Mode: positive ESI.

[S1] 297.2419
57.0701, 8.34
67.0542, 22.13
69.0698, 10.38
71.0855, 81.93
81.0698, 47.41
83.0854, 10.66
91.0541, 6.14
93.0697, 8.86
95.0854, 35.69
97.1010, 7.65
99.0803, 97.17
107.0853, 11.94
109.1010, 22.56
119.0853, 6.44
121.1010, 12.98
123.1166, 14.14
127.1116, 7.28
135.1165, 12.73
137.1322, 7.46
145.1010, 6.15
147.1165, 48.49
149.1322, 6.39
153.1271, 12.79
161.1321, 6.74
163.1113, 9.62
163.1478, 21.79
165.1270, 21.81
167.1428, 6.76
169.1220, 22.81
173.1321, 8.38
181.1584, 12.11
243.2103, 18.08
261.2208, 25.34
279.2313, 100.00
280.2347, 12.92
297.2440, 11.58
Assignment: Ion formula C18H33O3+; adduct and structure open. (p = 1.00). Retention time: 420 s.
Fragment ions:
- 297.2440 = precursor
- 279.2313 = C18H31O2+
- 261.2208 = C18H29O+
- 243.2103 = C18H27+
- 181.1584 = C12H21O+
- 169.1220 = C10H17O2+
- 167.1428 = C11H19O+
- 165.1270 = C11H17O+
- 163.1478 = C12H19+
- 163.1113 = C11H15O+
- 161.1321 = C12H17+
- 153.1271 = C10H17O+
- 149.1322 = C11H17+
- 147.1165 = C11H15+
- 145.1010 = C11H13+
- 137.1322 = C10H17+
- 135.1165 = C10H15+
- 127.1116 = C8H15O+
- 123.1166 = C9H15+
- 121.1010 = C9H13+
- 119.0853 = C9H11+
- 109.1010 = C8H13+
- 107.0853 = C8H11+
- 99.0803 = C6H11O+
- 97.1010 = C7H13+
- 95.0854 = C7H11+
- 93.0697 = C7H9+
- 91.0541 = C7H7+
- 83.0854 = C6H11+
- 81.0698 = C6H9+
- 71.0855 = C5H11+
- 69.0698 = C5H9+
- 67.0542 = C5H7+
- 57.0701 = C4H9+

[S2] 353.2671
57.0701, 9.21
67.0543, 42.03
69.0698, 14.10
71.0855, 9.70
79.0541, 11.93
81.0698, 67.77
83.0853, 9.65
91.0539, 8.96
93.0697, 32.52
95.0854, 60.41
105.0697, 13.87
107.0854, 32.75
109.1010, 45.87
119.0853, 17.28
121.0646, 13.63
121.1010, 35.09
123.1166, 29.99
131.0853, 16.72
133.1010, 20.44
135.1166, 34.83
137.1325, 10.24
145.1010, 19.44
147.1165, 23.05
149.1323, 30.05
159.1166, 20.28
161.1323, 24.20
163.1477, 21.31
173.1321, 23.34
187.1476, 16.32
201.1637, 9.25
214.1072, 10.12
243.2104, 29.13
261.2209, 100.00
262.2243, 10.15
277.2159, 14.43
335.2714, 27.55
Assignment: [M+H]+ of MG 18:3, C21H36O4. (p = 0.92). Retention time: 426 s.
Fragment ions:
- 277.2159 = C18H29O2+
- 261.2209 = C18H29O+
- 243.2104 = C18H27+
- 187.1476 = C14H19+
- 173.1321 = C13H17+
- 163.1477 = C12H19+
- 161.1323 = C12H17+
- 159.1166 = C12H15+
- 149.1323 = C11H17+
- 147.1165 = C11H15+
- 145.1010 = C11H13+
- 137.1325 = C10H17+
- 135.1166 = C10H15+
- 133.1010 = C10H13+
- 131.0853 = C10H11+
- 123.1166 = C9H15+
- 121.1010 = C9H13+
- 121.0646 = C8H9O+
- 119.0853 = C9H11+
- 109.1010 = C8H13+
- 107.0854 = C8H11+
- 105.0697 = C8H9+
- 95.0854 = C7H11+
- 93.0697 = C7H9+
- 91.0539 = C7H7+
- 83.0853 = C6H11+
- 81.0698 = C6H9+
- 79.0541 = C6H7+
- 71.0855 = C5H11+
- 69.0698 = C5H9+
- 67.0543 = C5H7+
- 57.0701 = C4H9+

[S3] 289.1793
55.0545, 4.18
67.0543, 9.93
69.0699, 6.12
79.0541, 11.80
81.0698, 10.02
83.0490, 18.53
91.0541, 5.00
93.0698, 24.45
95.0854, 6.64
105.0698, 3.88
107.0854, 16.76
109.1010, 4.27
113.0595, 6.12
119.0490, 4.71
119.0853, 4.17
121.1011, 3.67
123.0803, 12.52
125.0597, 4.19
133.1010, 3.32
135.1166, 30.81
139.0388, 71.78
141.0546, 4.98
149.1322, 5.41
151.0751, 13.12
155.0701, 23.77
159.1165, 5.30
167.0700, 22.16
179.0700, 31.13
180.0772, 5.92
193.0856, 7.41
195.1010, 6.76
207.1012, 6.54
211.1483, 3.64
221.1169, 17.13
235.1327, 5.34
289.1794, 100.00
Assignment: Ion formula C18H25O3+; adduct and structure open. (p = 1.00). Retention time: 422 s.
Fragment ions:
- 289.1794 = precursor
- 235.1327 = C14H19O3+
- 221.1169 = C13H17O3+
- 211.1483 = C16H19+
- 207.1012 = C12H15O3+
- 195.1010 = C11H15O3+
- 193.0856 = C11H13O3+
- 179.0700 = C10H11O3+
- 167.0700 = C9H11O3+
- 159.1165 = C12H15+
- 155.0701 = C8H11O3+
- 151.0751 = C9H11O2+
- 149.1322 = C11H17+
- 141.0546 = C7H9O3+
- 139.0388 = C7H7O3+
- 135.1166 = C10H15+
- 133.1010 = C10H13+
- 125.0597 = C7H9O2+
- 123.0803 = C8H11O+
- 121.1011 = C9H13+
- 119.0853 = C9H11+
- 119.0490 = C8H7O+
- 113.0595 = C6H9O2+
- 109.1010 = C8H13+
- 107.0854 = C8H11+
- 105.0698 = C8H9+
- 95.0854 = C7H11+
- 93.0698 = C7H9+
- 91.0541 = C7H7+
- 83.0490 = C5H7O+
- 81.0698 = C6H9+
- 79.0541 = C6H7+
- 69.0699 = C5H9+
- 67.0543 = C5H7+
- 55.0545 = C4H7+

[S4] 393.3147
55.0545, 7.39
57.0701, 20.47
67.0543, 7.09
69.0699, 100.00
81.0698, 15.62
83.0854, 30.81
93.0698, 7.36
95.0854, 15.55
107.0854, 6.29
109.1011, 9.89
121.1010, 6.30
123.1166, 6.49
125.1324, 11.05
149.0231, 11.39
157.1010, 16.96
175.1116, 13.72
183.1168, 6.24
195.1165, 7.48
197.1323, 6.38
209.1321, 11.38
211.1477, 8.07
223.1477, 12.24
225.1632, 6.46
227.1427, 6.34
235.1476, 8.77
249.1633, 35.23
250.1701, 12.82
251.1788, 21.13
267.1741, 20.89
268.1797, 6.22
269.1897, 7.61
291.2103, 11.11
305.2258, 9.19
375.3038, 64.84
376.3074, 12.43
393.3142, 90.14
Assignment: Ion formula C28H41O+; adduct and structure open. (p = 0.97). Retention time: 425 s.
Fragment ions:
- 393.3142 = precursor
- 375.3038 = C28H39+
- 305.2258 = C23H29+
- 291.2103 = C22H27+
- 269.1897 = C19H25O+
- 267.1741 = C19H23O+
- 251.1788 = C19H23+
- 249.1633 = C19H21+
- 235.1476 = C18H19+
- 227.1427 = C16H19O+
- 225.1632 = C17H21+
- 223.1477 = C17H19+
- 211.1477 = C16H19+
- 209.1321 = C16H17+
- 197.1323 = C15H17+
- 195.1165 = C15H15+
- 183.1168 = C14H15+
- 175.1116 = C12H15O+
- 157.1010 = C12H13+
- 125.1324 = C9H17+
- 123.1166 = C9H15+
- 121.1010 = C9H13+
- 109.1011 = C8H13+
- 107.0854 = C8H11+
- 95.0854 = C7H11+
- 93.0698 = C7H9+
- 83.0854 = C6H11+
- 81.0698 = C6H9+
- 69.0699 = C5H9+
- 67.0543 = C5H7+
- 57.0701 = C4H9+
- 55.0545 = C4H7+

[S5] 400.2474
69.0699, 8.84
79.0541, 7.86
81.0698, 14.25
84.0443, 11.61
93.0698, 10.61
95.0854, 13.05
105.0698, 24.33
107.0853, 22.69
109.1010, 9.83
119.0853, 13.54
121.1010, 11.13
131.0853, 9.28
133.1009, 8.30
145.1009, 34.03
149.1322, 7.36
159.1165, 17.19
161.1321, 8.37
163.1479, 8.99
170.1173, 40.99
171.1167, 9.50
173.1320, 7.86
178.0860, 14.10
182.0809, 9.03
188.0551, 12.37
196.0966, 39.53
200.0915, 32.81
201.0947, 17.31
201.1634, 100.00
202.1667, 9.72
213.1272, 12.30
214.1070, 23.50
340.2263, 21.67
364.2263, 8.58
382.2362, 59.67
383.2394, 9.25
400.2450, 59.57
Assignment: Level 3: C24H33NO4 | [M+H]+ | Altersetin or isomer | CC=CC=CC1C=CC2CC(C)CCC2C1(C)C(O)=C1C(=O)C(C(C)O)N=C1O Could also be CC=CC=CC1C=CC2CC(C)CCC2C1(C)C(=O)c1c(O)[nH]c(C(C)O)c1O. Class: Organoheterocyclic compounds > Pyrrolines. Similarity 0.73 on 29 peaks. Retention time: 418 s.
Fragment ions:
- 400.2450 = precursor
- 382.2362 = C24H32NO3+
- 201.1634 = C15H21+
- 196.0966 = C10H14NO3+
- 182.0809 = C9H12NO3+
- 178.0860 = C10H12NO2+
- 173.1320 = C13H17+
- 171.1167 = C13H15+
- 163.1479 = C12H19+
- 161.1321 = C12H17+
- 159.1165 = C12H15+
- 145.1009 = C11H13+
- 133.1009 = C10H13+
- 131.0853 = C10H11+
- 121.1010 = C9H13+
- 119.0853 = C9H11+
- 109.1010 = C8H13+
- 107.0853 = C8H11+
- 105.0698 = C8H9+
- 95.0854 = C7H11+
- 93.0698 = C7H9+
- 84.0443 = C4H6NO+
- 81.0698 = C6H9+
- 79.0541 = C6H7+

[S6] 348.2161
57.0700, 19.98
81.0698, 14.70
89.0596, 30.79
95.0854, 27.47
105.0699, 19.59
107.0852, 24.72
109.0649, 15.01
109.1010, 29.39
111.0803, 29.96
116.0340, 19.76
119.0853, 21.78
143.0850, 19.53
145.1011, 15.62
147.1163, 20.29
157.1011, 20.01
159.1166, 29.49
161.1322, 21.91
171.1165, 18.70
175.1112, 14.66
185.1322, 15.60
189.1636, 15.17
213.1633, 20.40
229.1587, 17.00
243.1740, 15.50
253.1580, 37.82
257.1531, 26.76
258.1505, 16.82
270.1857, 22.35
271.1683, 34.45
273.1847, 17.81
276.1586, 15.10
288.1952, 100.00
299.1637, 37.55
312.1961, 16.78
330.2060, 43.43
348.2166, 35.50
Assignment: Ion formula C20H30NO4+; adduct and structure open. (p = 0.99). Retention time: 417 s.
Fragment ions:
- 348.2166 = precursor
- 330.2060 = C20H28NO3+
- 312.1961 = C20H26NO2+
- 299.1637 = C19H23O3+
- 288.1952 = C18H26NO2+
- 276.1586 = C16H22NO3+
- 273.1847 = C18H25O2+
- 271.1683 = C18H23O2+
- 270.1857 = C18H24NO+
- 257.1531 = C17H21O2+
- 253.1580 = C18H21O+
- 243.1740 = C17H23O+
- 229.1587 = C16H21O+
- 213.1633 = C16H21+
- 189.1636 = C14H21+
- 185.1322 = C14H17+
- 175.1112 = C12H15O+
- 171.1165 = C13H15+
- 161.1322 = C12H17+
- 159.1166 = C12H15+
- 157.1011 = C12H13+
- 147.1163 = C11H15+
- 145.1011 = C11H13+
- 143.0850 = C11H11+
- 119.0853 = C9H11+
- 116.0340 = C4H6NO3+
- 111.0803 = C7H11O+
- 109.1010 = C8H13+
- 109.0649 = C7H9O+
- 107.0852 = C8H11+
- 105.0699 = C8H9+
- 95.0854 = C7H11+
- 81.0698 = C6H9+
- 57.0700 = C4H9+

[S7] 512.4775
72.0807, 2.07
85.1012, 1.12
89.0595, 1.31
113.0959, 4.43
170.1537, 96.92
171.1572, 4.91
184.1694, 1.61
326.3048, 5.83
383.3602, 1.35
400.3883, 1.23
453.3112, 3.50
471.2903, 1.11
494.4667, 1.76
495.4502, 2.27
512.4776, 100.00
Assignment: Ion formula probably C30H62N3O3+. (p = 0.67). Retention time: 425 s.
Fragment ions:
- 512.4776 = precursor
- 326.3048 = C20H40NO2+
- 170.1537 = C10H20NO+
- 113.0959 = C7H13O+

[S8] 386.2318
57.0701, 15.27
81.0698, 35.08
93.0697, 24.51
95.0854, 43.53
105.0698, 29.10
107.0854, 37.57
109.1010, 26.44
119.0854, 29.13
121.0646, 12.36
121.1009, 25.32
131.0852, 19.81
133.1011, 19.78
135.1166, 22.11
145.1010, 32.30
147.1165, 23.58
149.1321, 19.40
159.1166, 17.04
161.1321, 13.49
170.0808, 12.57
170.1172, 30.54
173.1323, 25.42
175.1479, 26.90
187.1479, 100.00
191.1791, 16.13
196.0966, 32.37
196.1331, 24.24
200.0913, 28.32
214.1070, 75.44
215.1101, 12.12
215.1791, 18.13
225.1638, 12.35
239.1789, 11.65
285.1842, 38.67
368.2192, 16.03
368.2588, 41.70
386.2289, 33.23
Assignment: Ion formula C23H32NO4+; adduct and structure open. (p = 0.96). Retention time: 416 s.
Fragment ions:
- 386.2289 = precursor
- 285.1842 = C19H25O2+
- 239.1789 = C18H23+
- 225.1638 = C17H21+
- 215.1791 = C16H23+
- 214.1070 = C10H16NO4+
- 200.0913 = C9H14NO4+
- 196.1331 = C11H18NO2+
- 196.0966 = C10H14NO3+
- 191.1791 = C14H23+
- 187.1479 = C14H19+
- 175.1479 = C13H19+
- 173.1323 = C13H17+
- 170.1172 = C9H16NO2+
- 170.0808 = C8H12NO3+
- 161.1321 = C12H17+
- 159.1166 = C12H15+
- 149.1321 = C11H17+
- 147.1165 = C11H15+
- 145.1010 = C11H13+
- 135.1166 = C10H15+
- 133.1011 = C10H13+
- 131.0852 = C10H11+
- 121.1009 = C9H13+
- 121.0646 = C8H9O+
- 119.0854 = C9H11+
- 109.1010 = C8H13+
- 107.0854 = C8H11+
- 105.0698 = C8H9+
- 95.0854 = C7H11+
- 93.0697 = C7H9+
- 81.0698 = C6H9+
- 57.0701 = C4H9+

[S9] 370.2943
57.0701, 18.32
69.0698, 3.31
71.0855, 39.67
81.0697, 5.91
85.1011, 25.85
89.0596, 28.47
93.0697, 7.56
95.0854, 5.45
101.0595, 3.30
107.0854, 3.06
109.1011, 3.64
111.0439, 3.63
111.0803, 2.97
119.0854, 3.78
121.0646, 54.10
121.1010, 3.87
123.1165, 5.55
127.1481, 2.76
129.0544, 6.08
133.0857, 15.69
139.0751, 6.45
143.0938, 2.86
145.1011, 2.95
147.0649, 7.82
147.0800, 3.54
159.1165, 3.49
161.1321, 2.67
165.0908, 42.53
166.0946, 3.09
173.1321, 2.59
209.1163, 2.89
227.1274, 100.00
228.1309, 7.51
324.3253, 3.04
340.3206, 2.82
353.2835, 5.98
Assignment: Ion C21H40NO4+, likely [M+NH4]+ of C21H36O4; structure open. Class: Phenol ethers. (p = 0.95). Retention time: 427 s.
Ranked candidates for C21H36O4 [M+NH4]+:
- CCCCCCC(C)(C)c1ccc(OCCOCCOCCO)cc1 (0.30)
- something else (0.70)
Fragment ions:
- 227.1274 = C12H19O4+
- 165.0908 = C10H13O2+
- 147.0649 = C6H11O4+
- 139.0751 = C8H11O2+
- 129.0544 = C6H9O3+
- 123.1165 = C9H15+
- 121.0646 = C8H9O+
- 95.0854 = C7H11+
- 93.0697 = C7H9+
- 85.1011 = C6H13+
- 81.0697 = C6H9+
- 71.0855 = C5H11+
- 57.0701 = C4H9+

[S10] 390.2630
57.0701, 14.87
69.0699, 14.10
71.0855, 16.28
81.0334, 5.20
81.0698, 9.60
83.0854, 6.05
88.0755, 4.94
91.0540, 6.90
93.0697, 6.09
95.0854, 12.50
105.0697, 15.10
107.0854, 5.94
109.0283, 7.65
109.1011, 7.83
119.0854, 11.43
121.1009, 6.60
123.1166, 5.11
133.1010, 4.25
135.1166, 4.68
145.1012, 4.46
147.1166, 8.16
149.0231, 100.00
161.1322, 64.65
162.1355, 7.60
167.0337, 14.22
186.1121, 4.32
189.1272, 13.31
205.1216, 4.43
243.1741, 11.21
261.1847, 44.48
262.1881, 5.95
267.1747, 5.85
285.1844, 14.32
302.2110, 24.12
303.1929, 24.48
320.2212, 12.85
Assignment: Ion formula C23H36NO4+; adduct and structure open. (p = 0.92). Retention time: 417 s.
Fragment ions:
- 320.2212 = C19H30NO3+
- 302.2110 = C19H28NO2+
- 285.1844 = C19H25O2+
- 261.1847 = C17H25O2+
- 243.1741 = C17H23O+
- 205.1216 = C13H17O2+
- 189.1272 = C13H17O+
- 186.1121 = C9H16NO3+
- 167.0337 = C8H7O4+
- 161.1322 = C12H17+
- 149.0231 = C8H5O3+
- 147.1166 = C11H15+
- 145.1012 = C11H13+
- 135.1166 = C10H15+
- 133.1010 = C10H13+
- 123.1166 = C9H15+
- 121.1009 = C9H13+
- 119.0854 = C9H11+
- 109.1011 = C8H13+
- 109.0283 = C6H5O2+
- 107.0854 = C8H11+
- 105.0697 = C8H9+
- 95.0854 = C7H11+
- 93.0697 = C7H9+
- 91.0540 = C7H7+
- 88.0755 = C4H10NO+
- 83.0854 = C6H11+
- 81.0698 = C6H9+
- 81.0334 = C5H5O+
- 71.0855 = C5H11+
- 69.0699 = C5H9+
- 57.0701 = C4H9+

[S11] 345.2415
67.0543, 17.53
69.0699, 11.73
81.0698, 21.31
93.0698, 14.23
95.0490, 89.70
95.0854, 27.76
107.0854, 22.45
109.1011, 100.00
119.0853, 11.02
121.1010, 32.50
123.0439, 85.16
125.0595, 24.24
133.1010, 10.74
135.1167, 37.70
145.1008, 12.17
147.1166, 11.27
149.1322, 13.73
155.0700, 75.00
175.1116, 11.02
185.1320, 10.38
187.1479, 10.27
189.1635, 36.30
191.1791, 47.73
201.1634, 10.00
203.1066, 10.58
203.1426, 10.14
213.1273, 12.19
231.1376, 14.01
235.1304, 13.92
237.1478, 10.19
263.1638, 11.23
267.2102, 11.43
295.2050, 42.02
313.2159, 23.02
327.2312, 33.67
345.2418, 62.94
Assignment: Ion formula C22H33O3+; adduct and structure open. Class: Prenol lipids. (p = 1.00). Retention time: 429 s.
Fragment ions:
- 345.2418 = precursor
- 327.2312 = C22H31O2+
- 313.2159 = C21H29O2+
- 295.2050 = C21H27O+
- 267.2102 = C20H27+
- 263.1638 = C16H23O3+
- 237.1478 = C14H21O3+
- 231.1376 = C15H19O2+
- 213.1273 = C15H17O+
- 203.1426 = C14H19O+
- 203.1066 = C13H15O2+
- 201.1634 = C15H21+
- 191.1791 = C14H23+
- 189.1635 = C14H21+
- 187.1479 = C14H19+
- 185.1320 = C14H17+
- 175.1116 = C12H15O+
- 155.0700 = C8H11O3+
- 149.1322 = C11H17+
- 147.1166 = C11H15+
- 145.1008 = C11H13+
- 135.1167 = C10H15+
- 133.1010 = C10H13+
- 125.0595 = C7H9O2+
- 123.0439 = C7H7O2+
- 121.1010 = C9H13+
- 119.0853 = C9H11+
- 109.1011 = C8H13+
- 107.0854 = C8H11+
- 95.0854 = C7H11+
- 95.0490 = C6H7O+
- 93.0698 = C7H9+
- 81.0698 = C6H9+
- 69.0699 = C5H9+
- 67.0543 = C5H7+

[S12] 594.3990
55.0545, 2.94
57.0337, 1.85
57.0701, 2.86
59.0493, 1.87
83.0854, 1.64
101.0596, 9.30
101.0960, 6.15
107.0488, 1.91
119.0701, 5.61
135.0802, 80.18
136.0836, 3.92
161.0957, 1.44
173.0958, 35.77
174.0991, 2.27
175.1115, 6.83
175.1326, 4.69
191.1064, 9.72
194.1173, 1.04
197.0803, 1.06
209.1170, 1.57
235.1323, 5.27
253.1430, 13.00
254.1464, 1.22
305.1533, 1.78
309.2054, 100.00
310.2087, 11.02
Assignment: Ion C33H56NO8+, likely [M+NH4]+ of C33H52O8; structure open. Class: Benzene and substituted derivatives. (p = 0.99). Retention time: 427 s.
Ranked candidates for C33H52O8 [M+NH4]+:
- CCCCOCCOCC(O)COc1ccc(C(C)(C)c2ccc(OCC(O)COCCOCCCC)cc2)cc1 (in silico) (0.21)
- something else (0.79)
Fragment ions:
- 309.2054 = C18H29O4+
- 253.1430 = C14H21O4+
- 235.1323 = C14H19O3+
- 191.1064 = C12H15O2+
- 175.1326 = C9H19O3+
- 175.1115 = C12H15O+
- 173.0958 = C12H13O+
- 135.0802 = C9H11O+
- 119.0701 = C5H11O3+
- 101.0960 = C6H13O+
- 101.0596 = C5H9O2+

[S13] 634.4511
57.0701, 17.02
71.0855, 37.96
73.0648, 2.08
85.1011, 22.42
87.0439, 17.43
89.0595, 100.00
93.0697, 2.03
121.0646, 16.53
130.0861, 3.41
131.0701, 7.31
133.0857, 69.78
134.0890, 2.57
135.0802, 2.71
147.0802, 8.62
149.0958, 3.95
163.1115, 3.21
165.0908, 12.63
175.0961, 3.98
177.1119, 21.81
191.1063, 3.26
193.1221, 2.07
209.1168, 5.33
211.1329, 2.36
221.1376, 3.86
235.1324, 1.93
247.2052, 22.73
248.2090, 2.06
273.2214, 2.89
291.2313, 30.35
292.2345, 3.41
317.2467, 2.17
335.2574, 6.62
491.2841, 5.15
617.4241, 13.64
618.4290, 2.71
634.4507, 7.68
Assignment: C33H60O10, seen as [M+NH4]+. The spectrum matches Nonoxynol-9, CCCCCCCCCc1ccc(OCCOCCOCCOCCOCCOCCOCCOCCOCCO)cc1 (MSI level 2). Compound class: Benzenoids / Phenol ethers. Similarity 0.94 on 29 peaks. Retention time: 423 s.
Fragment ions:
- 634.4507 = precursor
- 617.4241 = C33H61O10+
- 491.2841 = C24H43O10+ (*c1ccc(OCCOCCOCCOCCOCCOCCOCCOCCOCCO)cc1)
- 335.2574 = C21H35O3+ (*CCOCCOCCOc1ccc(CCCCCCCCC)cc1)
- 291.2313 = C19H31O2+ (*CCOCCOc1ccc(CCCCCCCCC)cc1)
- 273.2214 = C19H29O+
- 247.2052 = C17H27O+ (*CCOc1ccc(CCCCCCCCC)cc1)
- 221.1376 = C10H21O5+ (*CCOCCOCCOCCOCCO)
- 211.1329 = C12H19O3+
- 209.1168 = C12H17O3+
- 193.1221 = C12H17O2+
- 191.1063 = C12H15O2+
- 177.1119 = C8H17O4+ (*CCOCCOCCOCCO)
- 175.0961 = C8H15O4+
- 165.0908 = C10H13O2+
- 163.1115 = C11H15O+
- 149.0958 = C10H13O+
- 147.0802 = C10H11O+
- 135.0802 = C9H11O+
- 133.0857 = C6H13O3+ (*CCOCCOCCO)
- 131.0701 = C6H11O3+
- 121.0646 = C8H9O+
- 93.0697 = C7H9+
- 89.0595 = C4H9O2+ (*CCOCCO)
- 87.0439 = C4H7O2+
- 85.1011 = C6H13+ (*CCCCCC)
- 71.0855 = C5H11+ (*CCCCC)
- 57.0701 = C4H9+ (*CCCC)

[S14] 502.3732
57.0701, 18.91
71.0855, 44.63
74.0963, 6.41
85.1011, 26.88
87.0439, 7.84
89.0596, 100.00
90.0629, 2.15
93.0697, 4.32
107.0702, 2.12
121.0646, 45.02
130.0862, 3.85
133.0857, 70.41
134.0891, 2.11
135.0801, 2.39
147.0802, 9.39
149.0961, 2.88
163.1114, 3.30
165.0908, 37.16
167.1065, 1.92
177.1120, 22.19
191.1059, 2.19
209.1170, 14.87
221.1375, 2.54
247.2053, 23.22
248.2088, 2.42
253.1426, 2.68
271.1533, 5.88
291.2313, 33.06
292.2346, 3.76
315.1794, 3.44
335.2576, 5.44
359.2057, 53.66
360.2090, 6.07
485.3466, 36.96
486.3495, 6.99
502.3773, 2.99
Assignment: Ion formula C27H52NO7+; adduct and structure open. Class: Benzene and substituted derivatives. (p = 1.00). Retention time: 426 s.
Fragment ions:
- 502.3773 = precursor
- 485.3466 = C27H49O7+
- 359.2057 = C18H31O7+
- 271.1533 = C14H23O5+
- 247.2053 = C17H27O+
- 209.1170 = C12H17O3+
- 165.0908 = C10H13O2+
- 147.0802 = C10H11O+
- 121.0646 = C8H9O+
- 93.0697 = C7H9+
- 87.0439 = C4H7O2+
- 85.1011 = C6H13+
- 71.0855 = C5H11+
- 57.0701 = C4H9+

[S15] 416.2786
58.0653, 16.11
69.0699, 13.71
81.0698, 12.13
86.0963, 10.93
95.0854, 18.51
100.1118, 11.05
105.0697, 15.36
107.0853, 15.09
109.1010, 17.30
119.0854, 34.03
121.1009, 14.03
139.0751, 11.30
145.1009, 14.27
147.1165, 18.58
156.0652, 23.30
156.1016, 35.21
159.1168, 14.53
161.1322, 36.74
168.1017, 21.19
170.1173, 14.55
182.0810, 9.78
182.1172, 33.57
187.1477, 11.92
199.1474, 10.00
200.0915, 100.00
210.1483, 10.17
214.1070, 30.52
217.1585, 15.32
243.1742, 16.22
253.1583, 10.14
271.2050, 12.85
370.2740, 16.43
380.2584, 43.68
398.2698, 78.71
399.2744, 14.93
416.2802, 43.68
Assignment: Ion C25H38NO4+, likely [M+H]+ of C25H37NO4; structure open. (p = 0.94). Retention time: 413 s.
Ranked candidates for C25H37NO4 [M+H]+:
- CC1CC(C)C2C(C=CC(C3(C)OC3C)C2C(=O)C2=C(O)C(C(C)C)N(C)C2=O)C1 (0.30)
- something else (0.70)
Fragment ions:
- 416.2802 = precursor
- 398.2698 = C25H36NO3+
- 380.2584 = C25H34NO2+
- 370.2740 = C24H36NO2+
- 271.2050 = C19H27O+
- 253.1583 = C18H21O+
- 243.1742 = C17H23O+
- 217.1585 = C15H21O+
- 214.1070 = C10H16NO4+
- 210.1483 = C12H20NO2+
- 200.0915 = C9H14NO4+
- 199.1474 = C15H19+
- 187.1477 = C14H19+
- 182.1172 = C10H16NO2+
- 182.0810 = C9H12NO3+
- 170.1173 = C9H16NO2+
- 168.1017 = C9H14NO2+
- 161.1322 = C12H17+
- 159.1168 = C12H15+
- 156.1016 = C8H14NO2+
- 156.0652 = C7H10NO3+
- 147.1165 = C11H15+
- 145.1009 = C11H13+
- 139.0751 = C8H11O2+
- 121.1009 = C9H13+
- 119.0854 = C9H11+
- 109.1010 = C8H13+
- 107.0853 = C8H11+
- 105.0697 = C8H9+
- 100.1118 = C6H14N+
- 95.0854 = C7H11+
- 86.0963 = C5H12N+
- 81.0698 = C6H9+
- 69.0699 = C5H9+
- 58.0653 = C3H8N+

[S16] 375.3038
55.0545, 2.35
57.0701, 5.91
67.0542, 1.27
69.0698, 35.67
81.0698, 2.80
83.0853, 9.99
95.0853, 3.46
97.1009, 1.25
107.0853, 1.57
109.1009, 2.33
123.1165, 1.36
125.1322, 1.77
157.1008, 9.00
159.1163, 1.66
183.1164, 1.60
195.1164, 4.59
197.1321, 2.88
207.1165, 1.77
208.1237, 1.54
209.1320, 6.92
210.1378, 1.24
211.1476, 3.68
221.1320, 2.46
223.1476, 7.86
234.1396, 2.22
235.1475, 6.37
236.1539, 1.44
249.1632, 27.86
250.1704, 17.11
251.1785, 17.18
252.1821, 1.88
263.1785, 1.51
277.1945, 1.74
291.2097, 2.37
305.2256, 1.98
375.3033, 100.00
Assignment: Ion formula C28H39+; adduct and structure open. (p = 1.00). Retention time: 423 s.
Fragment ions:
- 375.3033 = precursor
- 305.2256 = C23H29+
- 291.2097 = C22H27+
- 277.1945 = C21H25+
- 263.1785 = C20H23+
- 251.1785 = C19H23+
- 250.1704 = C19H22+•
- 249.1632 = C19H21+
- 235.1475 = C18H19+
- 223.1476 = C17H19+
- 221.1320 = C17H17+
- 211.1476 = C16H19+
- 209.1320 = C16H17+
- 207.1165 = C16H15+
- 197.1321 = C15H17+
- 195.1164 = C15H15+
- 183.1164 = C14H15+
- 159.1163 = C12H15+
- 157.1008 = C12H13+
- 125.1322 = C9H17+
- 109.1009 = C8H13+
- 107.0853 = C8H11+
- 95.0853 = C7H11+
- 83.0853 = C6H11+
- 81.0698 = C6H9+
- 69.0698 = C5H9+
- 57.0701 = C4H9+
- 55.0545 = C4H7+

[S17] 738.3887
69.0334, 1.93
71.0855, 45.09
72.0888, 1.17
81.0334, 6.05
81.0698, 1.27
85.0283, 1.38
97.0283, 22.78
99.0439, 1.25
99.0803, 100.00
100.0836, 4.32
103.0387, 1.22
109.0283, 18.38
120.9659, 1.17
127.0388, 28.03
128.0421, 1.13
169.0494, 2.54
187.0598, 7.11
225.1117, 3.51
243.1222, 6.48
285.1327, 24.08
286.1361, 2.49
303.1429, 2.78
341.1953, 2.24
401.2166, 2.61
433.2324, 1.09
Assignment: Ion C34H60NO16+, likely [M+NH4]+ of C34H56O16; structure open. Class: Saccharolipids. (p = 0.99). Retention time: 424 s.
Fragment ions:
- 285.1327 = C14H21O6+
- 243.1222 = C12H19O5+
- 187.0598 = C8H11O5+
- 127.0388 = C6H7O3+
- 109.0283 = C6H5O2+
- 99.0803 = C6H11O+
- 97.0283 = C5H5O2+
- 81.0334 = C5H5O+
- 71.0855 = C5H11+

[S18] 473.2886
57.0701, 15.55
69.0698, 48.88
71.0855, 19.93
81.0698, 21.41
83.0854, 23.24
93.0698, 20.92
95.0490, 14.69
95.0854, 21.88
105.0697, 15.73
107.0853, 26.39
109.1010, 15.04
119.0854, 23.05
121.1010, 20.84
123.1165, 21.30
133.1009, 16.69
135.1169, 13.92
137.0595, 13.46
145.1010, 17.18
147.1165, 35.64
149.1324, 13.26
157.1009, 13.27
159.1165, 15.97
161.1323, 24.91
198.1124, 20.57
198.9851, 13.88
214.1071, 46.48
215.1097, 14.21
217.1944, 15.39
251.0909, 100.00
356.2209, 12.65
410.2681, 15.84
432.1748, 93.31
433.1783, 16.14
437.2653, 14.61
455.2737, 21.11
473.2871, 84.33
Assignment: Ion formula C28H41O6+; adduct and structure open. (p = 0.99). Retention time: 414 s.
Ranked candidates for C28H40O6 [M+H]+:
- Macrocarpal E, CC(C)CC(c1c(O)c(C=O)c(O)c(C=O)c1O)C1CCC(C)C2=CC(C(C)(C)O)CCC21C (0.19)
- CC(C)CC(=O)c1c(O)c(C=O)c(O)c(CC2(C)CC3C(C2)C(C)(O)CCC2C3C2(C)C)c1O (0.10)
- CC(C)CC(=O)c1c(O)c(C=O)c(O)c(CC2(C)CCC3C2=CC(C(C)(C)O)CCC3C)c1O (0.06)
- C=C1CCC(Cc2c(O)c(C=O)c(O)c(C(=O)CC(C)C)c2O)C2(C)CCC(C(C)(C)O)CC12 (0.06)
- CC(C)CC(=O)c1c(O)c(C=O)c(O)c(CC2(C)CCC3C2C2C(CCC3(C)O)C2(C)C)c1O (0.04)
- something else (0.55)
Fragment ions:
- 473.2871 = precursor
- 251.0909 = C13H15O5+
- 217.1944 = C16H25+
- 161.1323 = C12H17+
- 159.1165 = C12H15+
- 157.1009 = C12H13+
- 149.1324 = C11H17+
- 147.1165 = C11H15+
- 145.1010 = C11H13+
- 137.0595 = C8H9O2+
- 135.1169 = C10H15+
- 133.1009 = C10H13+
- 123.1165 = C9H15+
- 121.1010 = C9H13+
- 119.0854 = C9H11+
- 109.1010 = C8H13+
- 107.0853 = C8H11+
- 105.0697 = C8H9+
- 95.0854 = C7H11+
- 95.0490 = C6H7O+
- 93.0698 = C7H9+
- 83.0854 = C6H11+
- 81.0698 = C6H9+
- 71.0855 = C5H11+
- 69.0698 = C5H9+
- 57.0701 = C4H9+

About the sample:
Organism: Alternaria
MS platform: Q Exactive
Study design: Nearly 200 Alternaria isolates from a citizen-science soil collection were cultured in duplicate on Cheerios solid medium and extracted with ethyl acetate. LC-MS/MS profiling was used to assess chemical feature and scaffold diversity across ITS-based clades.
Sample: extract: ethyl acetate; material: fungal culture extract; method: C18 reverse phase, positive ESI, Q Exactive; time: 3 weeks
Project: Chemical and Genetic Fungal Diversity
MassIVE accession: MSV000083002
